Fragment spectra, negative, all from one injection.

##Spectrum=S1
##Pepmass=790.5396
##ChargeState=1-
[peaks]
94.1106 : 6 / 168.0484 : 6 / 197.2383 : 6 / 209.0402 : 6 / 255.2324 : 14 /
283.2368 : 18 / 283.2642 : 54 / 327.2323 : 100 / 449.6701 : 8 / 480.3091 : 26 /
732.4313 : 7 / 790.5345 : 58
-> Ion C45H77NO8P-, likely [M-H]- of C45H78NO8P; structure open. Class: Glycerophospholipids. Retention time: 16.4 min. Collision energy 25.
Peak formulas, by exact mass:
790.5345 = C45H77NO8P- precursor
480.3091 = C23H47NO7P-
327.2323 = C22H31O2-
283.2642 = C18H35O2-
255.2324 = C16H31O2-

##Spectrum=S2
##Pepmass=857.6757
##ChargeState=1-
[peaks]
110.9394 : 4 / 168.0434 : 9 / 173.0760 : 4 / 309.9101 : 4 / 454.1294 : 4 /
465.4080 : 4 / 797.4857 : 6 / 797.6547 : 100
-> Lipid: SM 42:2;O2 (C47H93N2O6P, [M+HCOO]-). Retention time: 16.3 min. Collision energy 25.
Peak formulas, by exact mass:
797.6547 = C46H90N2O6P- (loss of C2H4O2)
168.0434 = C4H11NO4P-

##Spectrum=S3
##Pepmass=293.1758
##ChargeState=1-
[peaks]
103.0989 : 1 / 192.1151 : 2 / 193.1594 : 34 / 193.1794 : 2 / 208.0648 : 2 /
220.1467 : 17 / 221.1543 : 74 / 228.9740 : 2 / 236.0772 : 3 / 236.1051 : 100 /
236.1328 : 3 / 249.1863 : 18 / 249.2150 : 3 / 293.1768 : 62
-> Level 4: C17H25O4-. Retention time: 16.5 min. Collision energy 25.
Peak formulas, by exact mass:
293.1768 = C17H25O4- precursor
249.1863 = C16H25O2- (loss of CO2)
236.1051 = C13H16O4-•
221.1543 = C14H21O2- (loss of C3H4O2)
220.1467 = C14H20O2-•
193.1594 = C13H21O- (loss of C4H4O3)

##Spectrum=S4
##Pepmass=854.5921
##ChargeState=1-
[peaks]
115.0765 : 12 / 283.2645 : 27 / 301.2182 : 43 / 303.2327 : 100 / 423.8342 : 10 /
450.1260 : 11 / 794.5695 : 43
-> PC 18:0_20:4, C46H84NO8P, [M+HCOO]-; phosphatidylcholine by its class-specific fragments. Retention time: 16.5 min. Collision energy 25.
Peak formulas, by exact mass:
794.5695 = C45H81NO8P- (loss of C2H4O2)
303.2327 = C20H31O2-
283.2645 = C18H35O2-
115.0765 = C6H11O2-

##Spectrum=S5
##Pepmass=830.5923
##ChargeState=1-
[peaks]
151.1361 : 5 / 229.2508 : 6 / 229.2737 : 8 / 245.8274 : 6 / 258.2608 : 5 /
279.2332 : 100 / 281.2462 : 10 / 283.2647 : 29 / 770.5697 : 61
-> PC 18:0_18:2, C44H84NO8P, [M+HCOO]-; phosphatidylcholine by its class-specific fragments. Retention time: 16.3 min. Collision energy 25.
Peak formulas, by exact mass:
770.5697 = C43H81NO8P- (loss of C2H4O2)
283.2647 = C18H35O2-
279.2332 = C18H31O2-

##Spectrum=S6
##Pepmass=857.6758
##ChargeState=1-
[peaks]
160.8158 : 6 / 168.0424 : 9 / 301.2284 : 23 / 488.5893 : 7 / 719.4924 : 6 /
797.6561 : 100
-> sphingomyelin; SM 42:2;O2; C47H93N2O6P; [M+HCOO]-. Only the total of carbons and double bonds is known. Retention time: 16.4 min. Collision energy 25.
Peak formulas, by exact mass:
301.2284 = C19H29N2O-
168.0424 = C4H11NO4P-

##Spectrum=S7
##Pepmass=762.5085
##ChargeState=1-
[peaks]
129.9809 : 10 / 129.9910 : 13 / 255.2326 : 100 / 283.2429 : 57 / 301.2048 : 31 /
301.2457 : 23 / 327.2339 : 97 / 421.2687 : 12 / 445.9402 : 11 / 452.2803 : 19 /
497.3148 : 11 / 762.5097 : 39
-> Ion C43H73NO8P-, likely [M-H]- of C43H74NO8P; structure open. Retention time: 16.5 min. Collision energy 25.
Peak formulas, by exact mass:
762.5097 = C43H73NO8P- precursor
497.3148 = C30H43NO5-•
452.2803 = C28H38NO4-
301.2048 = C19H27NO2-•
283.2429 = C21H31-
255.2326 = C16H31O2-
129.9910 = C4H2O5-•

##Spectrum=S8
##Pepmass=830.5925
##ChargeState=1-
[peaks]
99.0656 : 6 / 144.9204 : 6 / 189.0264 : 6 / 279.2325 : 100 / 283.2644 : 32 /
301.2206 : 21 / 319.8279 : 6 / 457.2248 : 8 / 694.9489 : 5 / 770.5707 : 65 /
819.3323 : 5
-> Head-group and chain ions give phosphatidylcholine: PC 18:0_18:2, C44H84NO8P, [M+HCOO]-. Double-bond positions are not determined. Retention time: 16.4 min. Collision energy 25.
Peak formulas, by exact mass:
770.5707 = C43H81NO8P- (loss of C2H4O2)
283.2644 = C18H35O2-
279.2325 = C18H31O2-

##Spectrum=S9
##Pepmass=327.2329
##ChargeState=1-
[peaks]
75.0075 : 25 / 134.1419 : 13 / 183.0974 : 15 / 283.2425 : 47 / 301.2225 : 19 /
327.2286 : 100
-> No annotation. Retention time: 16.5 min. Collision energy 25.

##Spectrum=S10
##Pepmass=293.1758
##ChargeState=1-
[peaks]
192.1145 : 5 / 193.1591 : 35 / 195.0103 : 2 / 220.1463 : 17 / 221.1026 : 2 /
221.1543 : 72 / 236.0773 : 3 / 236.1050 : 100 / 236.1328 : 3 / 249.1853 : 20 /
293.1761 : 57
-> Formula only (level 4): ion C17H25O4-; adduct uncertain. Retention time: 16.3 min. Collision energy 25.
Peak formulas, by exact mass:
293.1761 = C17H25O4- precursor
249.1853 = C16H25O2- (loss of CO2)
236.1050 = C13H16O4-•
221.1543 = C14H21O2- (loss of C3H4O2)
220.1463 = C14H20O2-•
193.1591 = C13H21O- (loss of C4H4O3)

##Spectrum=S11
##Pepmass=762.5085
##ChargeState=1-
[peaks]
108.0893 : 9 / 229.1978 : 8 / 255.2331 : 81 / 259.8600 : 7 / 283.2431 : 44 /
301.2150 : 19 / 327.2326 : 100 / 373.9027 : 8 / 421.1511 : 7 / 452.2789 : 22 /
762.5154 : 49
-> Ion C43H73NO8P-, likely [M-H]- of C43H74NO8P; structure open. Class: Glycerophospholipids. Retention time: 16.4 min. Collision energy 25.
Peak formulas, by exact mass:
762.5154 = C43H73NO8P- precursor
452.2789 = C21H43NO7P-
327.2326 = C22H31O2-
283.2431 = C21H31-
255.2331 = C16H31O2-

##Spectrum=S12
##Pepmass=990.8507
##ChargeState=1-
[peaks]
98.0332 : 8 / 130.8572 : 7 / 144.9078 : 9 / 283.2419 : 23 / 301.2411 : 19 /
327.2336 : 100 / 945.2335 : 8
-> Unknown. Retention time: 16.5 min. Collision energy 25.

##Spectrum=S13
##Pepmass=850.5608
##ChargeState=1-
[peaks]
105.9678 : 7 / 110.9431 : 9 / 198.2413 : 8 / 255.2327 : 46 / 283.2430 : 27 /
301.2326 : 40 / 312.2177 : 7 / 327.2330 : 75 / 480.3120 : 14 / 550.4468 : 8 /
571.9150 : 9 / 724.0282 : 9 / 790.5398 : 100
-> Fragments are those of a phosphatidylcholine. Mass fits PC 16:0_22:6, C46H80NO8P, as [M+HCOO]-. Retention time: 16.4 min. Collision energy 25.
Peak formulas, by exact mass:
790.5398 = C45H77NO8P- (loss of C2H4O2)
550.4468 = C33H60NO5-
480.3120 = C30H42NO4-
327.2330 = C22H31O2-
312.2177 = C17H30NO4-
283.2430 = C21H31-
255.2327 = C16H31O2-

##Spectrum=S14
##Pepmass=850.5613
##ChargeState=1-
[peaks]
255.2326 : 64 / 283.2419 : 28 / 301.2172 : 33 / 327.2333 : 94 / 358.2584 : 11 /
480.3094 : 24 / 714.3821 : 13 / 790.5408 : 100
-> Level 3: PC 16:0_22:6 | C46H80NO8P | [M+HCOO]-. Chain lengths come from the fragments; sn-positions and double-bond positions are open. Retention time: 16.3 min. Collision energy 25.
Peak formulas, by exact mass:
790.5408 = C45H77NO8P- (loss of C2H4O2)
480.3094 = C23H47NO7P-
327.2333 = C22H31O2-
301.2172 = C20H29O2-
283.2419 = C21H31-
255.2326 = C16H31O2-

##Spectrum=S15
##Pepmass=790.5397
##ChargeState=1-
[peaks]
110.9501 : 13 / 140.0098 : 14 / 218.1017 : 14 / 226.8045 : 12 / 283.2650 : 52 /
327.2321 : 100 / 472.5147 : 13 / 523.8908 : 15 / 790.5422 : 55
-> Ion C45H77NO8P-, likely [M-H]- of C45H78NO8P; structure open. Class: Glycerophospholipids. Retention time: 16.5 min. Collision energy 25.
Peak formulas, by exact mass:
790.5422 = C45H77NO8P- precursor
327.2321 = C22H31O2-
283.2650 = C18H35O2-

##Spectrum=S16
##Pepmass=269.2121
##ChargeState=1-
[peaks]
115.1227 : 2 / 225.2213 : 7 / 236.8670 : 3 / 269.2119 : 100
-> The ion is C16H29O3-. Retention time: 16.4 min. Collision energy 25.
Peak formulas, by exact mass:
269.2119 = C16H29O3- precursor
225.2213 = C15H29O- (loss of CO2)

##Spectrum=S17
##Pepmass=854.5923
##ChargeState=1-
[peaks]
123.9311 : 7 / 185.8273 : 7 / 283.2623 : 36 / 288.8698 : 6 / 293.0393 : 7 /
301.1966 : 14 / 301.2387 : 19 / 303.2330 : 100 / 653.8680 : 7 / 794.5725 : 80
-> Fragments are those of a phosphatidylcholine. Mass fits PC 18:0_20:4, C46H84NO8P, as [M+HCOO]-. Retention time: 16.4 min. Collision energy 25.
Peak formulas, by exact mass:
303.2330 = C20H31O2-
301.2387 = C17H33O4-
301.1966 = C23H25-

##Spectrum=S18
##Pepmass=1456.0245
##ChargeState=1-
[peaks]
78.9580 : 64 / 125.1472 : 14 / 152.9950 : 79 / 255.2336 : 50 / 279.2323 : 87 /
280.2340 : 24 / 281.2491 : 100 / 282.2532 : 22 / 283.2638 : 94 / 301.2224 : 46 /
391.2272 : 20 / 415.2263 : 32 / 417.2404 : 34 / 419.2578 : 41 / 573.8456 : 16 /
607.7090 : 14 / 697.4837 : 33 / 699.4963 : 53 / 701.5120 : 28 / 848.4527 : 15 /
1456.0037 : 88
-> Unknown. Retention time: 16.4 min. Collision energy 25.

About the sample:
MS platform: Thermo Q Exactive Plus Orbitrap
Run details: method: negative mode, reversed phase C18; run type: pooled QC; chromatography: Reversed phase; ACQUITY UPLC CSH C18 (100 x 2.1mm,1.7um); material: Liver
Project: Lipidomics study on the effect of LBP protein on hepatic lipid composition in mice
